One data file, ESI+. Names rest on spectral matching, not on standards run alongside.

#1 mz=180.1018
70.0658 (19, C4H8N+), 72.0814 (6, C4H10N+), 83.0498 (6, C5H7O+), 84.0813 (21, C5H10N+), 110.0968 (100, C7H12N+), 111.0444 (18, C6H7O2+), 126.0915 (6, C7H12NO+), 154.0863 (43, C8H12NO2+), 154.1226 (19)
What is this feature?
The ion is C10H14NO2+. Elutes at 35 s.

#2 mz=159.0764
70.0658 (9), 72.0450 (8, C3H6NO+), 83.0609 (19, C4H7N2+), 84.0450 (9, C4H6NO+), 113.0712 (72, C5H9N2O+), 117.0661 (5, C4H9N2O2+), 159.0764 (100, C6H11N2O3+ precursor)
Identity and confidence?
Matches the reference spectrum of 5-hydroxyectoine. Formula C6H10N2O3, ion [M+H]+, structure CC1=NC(C(=O)O)C(O)CN1. Class: Organic acids and derivatives / Carboxylic acids and derivatives. Elutes at 69 s.

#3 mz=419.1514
88.0762 (5, C4H10NO+), 210.0795 (100, C7H16NO4S+), 211.0827 (14), 212.0744 (75, C10H14NO2S+)
Annotation?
The ion is C14H31N2O8S2+. Likely class: Oxazinanes. Elutes at 76 s.

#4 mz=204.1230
70.0658 (20, C4H8N+), 71.0499 (100, C4H7O+), 76.0763 (12, C3H10NO+), 84.0450 (32, C4H6NO+), 90.0555 (82, C3H8NO2+), 96.0813 (19, C6H10N+), 99.0445 (25, C5H7O2+), 100.0478 (10), 100.0761 (25, C5H10NO+), 101.0485 (14), 124.0759 (15, C7H10NO+), 128.0708 (40, C6H10NO2+), 142.0863 (34, C7H12NO2+), 143.0899 (11), 146.0703 (11), 146.0811 (63, C6H12NO3+), 147.0543 (17), 160.0969 (45, C7H14NO3+), 170.0814 (22, C8H12NO3+), 188.0917 (13, C8H14NO4+), 188.1160 (7), 189.0953 (8)
What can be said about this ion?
The ion is C9H18NO4+. Elutes at 80 s.

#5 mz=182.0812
91.0547 (19, C7H7+), 95.0496 (8, C6H7O+), 119.0494 (34, C8H7O+), 123.0442 (46, C7H7O2+), 136.0757 (100, C8H10NO+), 147.0440 (20, C9H7O2+), 165.0546 (33, C9H9O3+), 182.0808 (5, C9H12NO3+ precursor)
Best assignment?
Neutral formula C9H11NO3 ([M+H]+); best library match Tyrosine, SMILES NC(Cc1ccc(O)cc1)C(=O)O. Compound class: Organic acids and derivatives / Carboxylic acids and derivatives. Elutes at 94 s.

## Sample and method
Source: Streptomyces clavuligerus
Strain: ATCC 27064
Genotype: wild type
Title: Streptomyces clavuligerus Lab
